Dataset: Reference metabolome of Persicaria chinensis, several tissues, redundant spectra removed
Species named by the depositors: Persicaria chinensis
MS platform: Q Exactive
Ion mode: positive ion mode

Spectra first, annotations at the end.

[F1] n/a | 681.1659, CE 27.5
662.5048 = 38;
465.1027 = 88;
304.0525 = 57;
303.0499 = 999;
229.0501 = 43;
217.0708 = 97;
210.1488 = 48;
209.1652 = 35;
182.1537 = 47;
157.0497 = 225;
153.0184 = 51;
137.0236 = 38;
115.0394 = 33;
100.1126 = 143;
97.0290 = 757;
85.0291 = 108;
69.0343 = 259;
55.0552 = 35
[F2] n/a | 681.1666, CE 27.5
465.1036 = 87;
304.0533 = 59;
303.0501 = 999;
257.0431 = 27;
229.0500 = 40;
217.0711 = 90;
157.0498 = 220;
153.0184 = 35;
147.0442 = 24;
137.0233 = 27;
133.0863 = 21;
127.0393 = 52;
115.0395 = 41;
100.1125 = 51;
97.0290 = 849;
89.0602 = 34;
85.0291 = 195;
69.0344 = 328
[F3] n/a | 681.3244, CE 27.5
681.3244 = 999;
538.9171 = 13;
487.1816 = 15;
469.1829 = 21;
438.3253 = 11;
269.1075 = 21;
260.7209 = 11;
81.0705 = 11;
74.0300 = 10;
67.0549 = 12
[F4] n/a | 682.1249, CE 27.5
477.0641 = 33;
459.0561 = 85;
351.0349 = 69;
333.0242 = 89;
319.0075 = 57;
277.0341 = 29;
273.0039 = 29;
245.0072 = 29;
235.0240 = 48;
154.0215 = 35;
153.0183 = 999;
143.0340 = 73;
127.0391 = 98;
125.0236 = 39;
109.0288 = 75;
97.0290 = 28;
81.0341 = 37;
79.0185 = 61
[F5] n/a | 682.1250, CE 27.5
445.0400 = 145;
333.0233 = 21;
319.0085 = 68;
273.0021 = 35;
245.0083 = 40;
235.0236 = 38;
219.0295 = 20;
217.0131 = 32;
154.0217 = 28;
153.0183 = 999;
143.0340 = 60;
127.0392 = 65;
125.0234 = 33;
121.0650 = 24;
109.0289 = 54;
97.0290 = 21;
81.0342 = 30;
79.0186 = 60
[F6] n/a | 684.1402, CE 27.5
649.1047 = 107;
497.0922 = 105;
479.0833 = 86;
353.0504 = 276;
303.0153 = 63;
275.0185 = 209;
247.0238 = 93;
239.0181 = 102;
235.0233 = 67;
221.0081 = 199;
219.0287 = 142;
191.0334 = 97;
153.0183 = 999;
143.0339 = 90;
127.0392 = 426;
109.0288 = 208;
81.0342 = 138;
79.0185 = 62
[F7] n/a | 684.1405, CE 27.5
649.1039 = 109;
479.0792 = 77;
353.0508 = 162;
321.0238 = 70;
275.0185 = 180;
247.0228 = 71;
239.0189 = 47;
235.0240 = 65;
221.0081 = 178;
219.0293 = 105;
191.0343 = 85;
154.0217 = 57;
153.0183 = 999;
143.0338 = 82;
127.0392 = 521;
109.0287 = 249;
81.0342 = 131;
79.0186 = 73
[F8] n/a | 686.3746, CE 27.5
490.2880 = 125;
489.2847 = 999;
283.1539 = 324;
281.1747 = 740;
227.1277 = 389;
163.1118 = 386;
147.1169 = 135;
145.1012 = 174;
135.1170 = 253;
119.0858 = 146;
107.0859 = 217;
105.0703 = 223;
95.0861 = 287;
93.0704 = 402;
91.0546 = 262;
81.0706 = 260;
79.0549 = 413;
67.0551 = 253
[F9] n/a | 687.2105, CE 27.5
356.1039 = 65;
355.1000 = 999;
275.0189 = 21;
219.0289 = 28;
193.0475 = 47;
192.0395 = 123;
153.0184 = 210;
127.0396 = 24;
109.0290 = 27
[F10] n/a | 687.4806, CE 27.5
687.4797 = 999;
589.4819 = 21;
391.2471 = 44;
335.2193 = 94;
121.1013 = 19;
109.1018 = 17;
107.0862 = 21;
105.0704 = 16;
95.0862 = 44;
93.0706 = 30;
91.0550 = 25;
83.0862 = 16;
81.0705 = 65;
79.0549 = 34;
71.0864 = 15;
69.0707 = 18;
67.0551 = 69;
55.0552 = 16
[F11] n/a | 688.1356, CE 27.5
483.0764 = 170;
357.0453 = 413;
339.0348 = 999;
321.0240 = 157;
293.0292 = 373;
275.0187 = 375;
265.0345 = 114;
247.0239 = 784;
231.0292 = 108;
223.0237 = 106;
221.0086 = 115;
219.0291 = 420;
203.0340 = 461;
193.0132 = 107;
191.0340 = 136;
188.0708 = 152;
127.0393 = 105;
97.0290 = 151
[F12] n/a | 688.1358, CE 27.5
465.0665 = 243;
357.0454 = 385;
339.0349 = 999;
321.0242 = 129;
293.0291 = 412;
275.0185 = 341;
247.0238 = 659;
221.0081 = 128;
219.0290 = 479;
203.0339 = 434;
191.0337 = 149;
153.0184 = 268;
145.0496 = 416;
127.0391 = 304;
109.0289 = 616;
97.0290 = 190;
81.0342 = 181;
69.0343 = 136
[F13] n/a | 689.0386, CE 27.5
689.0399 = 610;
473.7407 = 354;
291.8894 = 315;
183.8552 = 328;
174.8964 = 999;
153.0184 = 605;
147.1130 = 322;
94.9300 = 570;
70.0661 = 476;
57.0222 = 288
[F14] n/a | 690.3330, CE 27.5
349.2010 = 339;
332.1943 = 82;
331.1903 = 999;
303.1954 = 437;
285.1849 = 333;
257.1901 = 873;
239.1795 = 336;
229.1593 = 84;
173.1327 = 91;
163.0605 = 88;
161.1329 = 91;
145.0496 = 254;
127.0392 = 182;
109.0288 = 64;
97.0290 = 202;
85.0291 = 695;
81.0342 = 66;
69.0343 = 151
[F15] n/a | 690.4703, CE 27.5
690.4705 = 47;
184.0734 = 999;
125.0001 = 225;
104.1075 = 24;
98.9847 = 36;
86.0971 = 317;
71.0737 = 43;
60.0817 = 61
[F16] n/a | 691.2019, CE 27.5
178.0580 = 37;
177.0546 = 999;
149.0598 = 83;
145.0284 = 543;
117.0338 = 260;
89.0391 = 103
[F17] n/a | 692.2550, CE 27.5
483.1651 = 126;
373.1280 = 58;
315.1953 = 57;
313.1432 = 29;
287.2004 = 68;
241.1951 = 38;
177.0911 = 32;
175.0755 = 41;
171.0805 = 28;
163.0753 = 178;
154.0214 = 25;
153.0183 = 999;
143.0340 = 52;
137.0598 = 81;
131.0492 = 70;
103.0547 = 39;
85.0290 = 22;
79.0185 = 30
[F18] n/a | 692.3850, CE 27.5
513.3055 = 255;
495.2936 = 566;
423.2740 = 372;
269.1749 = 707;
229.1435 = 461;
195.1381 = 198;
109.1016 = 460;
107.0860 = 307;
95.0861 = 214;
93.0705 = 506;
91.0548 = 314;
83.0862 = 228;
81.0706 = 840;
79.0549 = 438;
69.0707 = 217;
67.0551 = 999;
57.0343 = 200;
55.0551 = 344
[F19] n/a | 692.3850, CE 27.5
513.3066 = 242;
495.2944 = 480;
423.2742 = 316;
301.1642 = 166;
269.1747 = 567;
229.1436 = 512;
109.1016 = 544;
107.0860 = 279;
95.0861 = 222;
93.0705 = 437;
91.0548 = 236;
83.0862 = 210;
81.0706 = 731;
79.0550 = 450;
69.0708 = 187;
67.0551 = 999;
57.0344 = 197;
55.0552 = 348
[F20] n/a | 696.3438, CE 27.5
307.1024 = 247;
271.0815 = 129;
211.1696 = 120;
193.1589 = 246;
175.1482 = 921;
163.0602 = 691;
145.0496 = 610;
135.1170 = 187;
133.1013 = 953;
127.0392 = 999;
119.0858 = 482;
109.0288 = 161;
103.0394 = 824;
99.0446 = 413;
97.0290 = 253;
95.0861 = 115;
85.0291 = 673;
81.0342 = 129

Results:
F1 (681.1659): Likely formula C30H32O18 ([M+H]+, ion C30H33O18+). Likely class: Flavonoids.
Peak assignments: 465.1027 = C21H21O12+ | 303.0499 = C15H11O7+ | 229.0501 = C13H9O4+ | 217.0708 = C9H13O6+ | 157.0497 = C7H9O4+ | 153.0184 = C7H5O4+ | 97.0290 = C5H5O2+ | 85.0291 = C4H5O2+ | 69.0343 = C4H5O+
F2 (681.1666): Likely formula C30H32O18 ([M+H]+, ion C30H33O18+). Likely class: Flavonoids.
Peak assignments: 465.1036 = C21H21O12+ | 303.0501 = C15H11O7+ | 229.0500 = C13H9O4+ | 217.0711 = C9H13O6+ | 157.0498 = C7H9O4+ | 127.0393 = C6H7O3+ | 115.0395 = C5H7O3+ | 97.0290 = C5H5O2+ | 85.0291 = C4H5O2+ | 69.0344 = C4H5O+
F3 (681.3244): No annotation.
F4 (682.1249): Likely formula C28H24O19 ([M+NH4]+, ion C28H28NO19+).
Peak assignments: 459.0561 = C21H15O12+ | 351.0349 = C15H11O10+ | 333.0242 = C15H9O9+ | 235.0240 = C11H7O6+ | 153.0183 = C7H5O4+ | 143.0340 = C6H7O4+ | 127.0391 = C6H7O3+ | 109.0288 = C6H5O2+ | 79.0185 = C5H3O+
F5 (682.1250): Likely formula C28H24O19 ([M+NH4]+, ion C28H28NO19+).
Peak assignments: 445.0400 = C20H13O12+ | 153.0183 = C7H5O4+ | 143.0340 = C6H7O4+ | 127.0392 = C6H7O3+ | 109.0289 = C6H5O2+ | 79.0186 = C5H3O+
F6 (684.1402): Likely formula C28H26O19 ([M+NH4]+, ion C28H30NO19+).
Peak assignments: 649.1047 = C28H25O18+ | 497.0922 = C21H21O14+ | 479.0833 = C21H19O13+ | 353.0504 = C15H13O10+ | 275.0185 = C13H7O7+ | 247.0238 = C12H7O6+ | 239.0181 = C10H7O7+ | 235.0233 = C11H7O6+ | 219.0287 = C11H7O5+ | 191.0334 = C10H7O4+ | 153.0183 = C7H5O4+ | 143.0339 = C6H7O4+ | 127.0392 = C6H7O3+ | 109.0288 = C6H5O2+ | 81.0342 = C5H5O+ | 79.0185 = C5H3O+
F7 (684.1405): Likely formula C28H26O19 ([M+NH4]+, ion C28H30NO19+).
Peak assignments: 649.1039 = C28H25O18+ | 353.0508 = C15H13O10+ | 321.0238 = C14H9O9+ | 275.0185 = C13H7O7+ | 239.0189 = C10H7O7+ | 235.0240 = C11H7O6+ | 219.0293 = C11H7O5+ | 191.0343 = C10H7O4+ | 153.0183 = C7H5O4+ | 143.0338 = C6H7O4+ | 127.0392 = C6H7O3+ | 109.0287 = C6H5O2+ | 81.0342 = C5H5O+ | 79.0186 = C5H3O+
F8 (686.3746): Likely formula C34H52O13 ([M+NH4]+, ion C34H56NO13+).
Peak assignments: 489.2847 = C28H41O7+ | 283.1539 = C15H23O5+ | 281.1747 = C16H25O4+ | 227.1277 = C12H19O4+ | 163.1118 = C11H15O+ | 147.1169 = C11H15+ | 145.1012 = C11H13+ | 135.1170 = C10H15+ | 119.0858 = C9H11+ | 107.0859 = C8H11+ | 105.0703 = C8H9+ | 95.0861 = C7H11+ | 93.0704 = C7H9+ | 91.0546 = C7H7+ | 81.0706 = C6H9+ | 79.0549 = C6H7+ | 67.0551 = C5H7+
F9 (687.2105): Composition C28H40NaO18+; not identified further. Likely class: Organooxygen compounds.
Peak assignments: 355.1000 = C14H20NaO9+ | 193.0475 = C8H10NaO4+ | 192.0395 = C8H9NaO4+• | 153.0184 = C7H5O4+
F10 (687.4806): Likely formula C39H68O8 ([M+Na]+, ion C39H68NaO8+).
Peak assignments: 687.4797 = C39H68NaO8+ precursor | 391.2471 = C21H36NaO5+ | 335.2193 = C18H32NaO4+ | 121.1013 = C9H13+ | 109.1018 = C8H13+ | 107.0862 = C8H11+ | 105.0704 = C8H9+ | 95.0862 = C7H11+ | 93.0706 = C7H9+ | 91.0550 = C7H7+ | 83.0862 = C6H11+ | 81.0705 = C6H9+ | 79.0549 = C6H7+ | 71.0864 = C5H11+ | 69.0707 = C5H9+ | 67.0551 = C5H7+ | 55.0552 = C4H7+
F11 (688.1356): Composition C27H30NO20+; not identified further.
Peak assignments: 483.0764 = C20H19O14+ | 357.0453 = C14H13O11+ | 339.0348 = C14H11O10+ | 321.0240 = C14H9O9+ | 293.0292 = C13H9O8+ | 275.0187 = C13H7O7+ | 265.0345 = C12H9O7+ | 247.0239 = C12H7O6+ | 231.0292 = C12H7O5+ | 223.0237 = C10H7O6+ | 219.0291 = C11H7O5+ | 203.0340 = C11H7O4+ | 193.0132 = C9H5O5+ | 191.0340 = C10H7O4+ | 188.0708 = C11H10NO2+ | 127.0393 = C6H7O3+ | 97.0290 = C5H5O2+
F12 (688.1358): Composition C27H30NO20+; not identified further.
Peak assignments: 465.0665 = C20H17O13+ | 357.0454 = C14H13O11+ | 339.0349 = C14H11O10+ | 321.0242 = C14H9O9+ | 293.0291 = C13H9O8+ | 275.0185 = C13H7O7+ | 247.0238 = C12H7O6+ | 219.0290 = C11H7O5+ | 203.0339 = C11H7O4+ | 191.0337 = C10H7O4+ | 153.0184 = C7H5O4+ | 145.0496 = C6H9O4+ | 127.0391 = C6H7O3+ | 109.0289 = C6H5O2+ | 97.0290 = C5H5O2+ | 81.0342 = C5H5O+ | 69.0343 = C4H5O+
F13 (689.0386): No annotation.
F14 (690.3330): Likely formula C32H48O15 ([M+NH4]+, ion C32H52NO15+).
Peak assignments: 349.2010 = C20H29O5+ | 331.1903 = C20H27O4+ | 303.1954 = C19H27O3+ | 285.1849 = C19H25O2+ | 257.1901 = C18H25O+ | 239.1795 = C18H23+ | 229.1593 = C16H21O+ | 173.1327 = C13H17+ | 163.0605 = C6H11O5+ | 161.1329 = C12H17+ | 145.0496 = C6H9O4+ | 127.0392 = C6H7O3+ | 109.0288 = C6H5O2+ | 97.0290 = C5H5O2+ | 85.0291 = C4H5O2+ | 81.0342 = C5H5O+ | 69.0343 = C4H5O+
F15 (690.4703): Unknown.
F16 (691.2019): Composition C36H35O14+; not identified further.
Peak assignments: 177.0546 = C10H9O3+ | 149.0598 = C9H9O2+ | 145.0284 = C9H5O2+ | 117.0338 = C8H5O+ | 89.0391 = C7H5+
F17 (692.2550): Likely formula C33H38O15 ([M+NH4]+, ion C33H42NO15+).
Peak assignments: 483.1651 = C26H27O9+ | 373.1280 = C20H21O7+ | 315.1953 = C20H27O3+ | 287.2004 = C19H27O2+ | 175.0755 = C11H11O2+ | 163.0753 = C10H11O2+ | 153.0183 = C7H5O4+ | 143.0340 = C6H7O4+ | 137.0598 = C8H9O2+ | 131.0492 = C9H7O+
F18 (692.3850): Likely formula C33H54O14 ([M+NH4]+, ion C33H58NO14+).
Peak assignments: 513.3055 = C27H45O9+ | 423.2740 = C24H39O6+ | 269.1749 = C15H25O4+ | 229.1435 = C12H21O4+ | 195.1381 = C12H19O2+ | 109.1016 = C8H13+ | 107.0860 = C8H11+ | 95.0861 = C7H11+ | 93.0705 = C7H9+ | 91.0548 = C7H7+ | 83.0862 = C6H11+ | 81.0706 = C6H9+ | 79.0549 = C6H7+ | 69.0707 = C5H9+ | 67.0551 = C5H7+ | 57.0343 = C3H5O+ | 55.0551 = C4H7+
F19 (692.3850): Likely formula C33H54O14 ([M+NH4]+, ion C33H58NO14+).
Peak assignments: 513.3066 = C27H45O9+ | 495.2944 = C27H43O8+ | 423.2742 = C24H39O6+ | 301.1642 = C15H25O6+ | 269.1747 = C15H25O4+ | 229.1436 = C12H21O4+ | 109.1016 = C8H13+ | 107.0860 = C8H11+ | 95.0861 = C7H11+ | 93.0705 = C7H9+ | 91.0548 = C7H7+ | 83.0862 = C6H11+ | 81.0706 = C6H9+ | 79.0550 = C6H7+ | 69.0708 = C5H9+ | 67.0551 = C5H7+ | 57.0344 = C3H5O+ | 55.0552 = C4H7+
F20 (696.3438): Likely formula C31H50O16 ([M+NH4]+, ion C31H54NO16+).
Peak assignments: 307.1024 = C12H19O9+ | 271.0815 = C12H15O7+ | 211.1696 = C13H23O2+ | 193.1589 = C13H21O+ | 175.1482 = C13H19+ | 163.0602 = C6H11O5+ | 145.0496 = C6H9O4+ | 135.1170 = C10H15+ | 133.1013 = C10H13+ | 127.0392 = C6H7O3+ | 119.0858 = C9H11+ | 109.0288 = C6H5O2+ | 103.0394 = C4H7O3+ | 99.0446 = C5H7O2+ | 97.0290 = C5H5O2+ | 95.0861 = C7H11+ | 85.0291 = C4H5O2+ | 81.0342 = C5H5O+
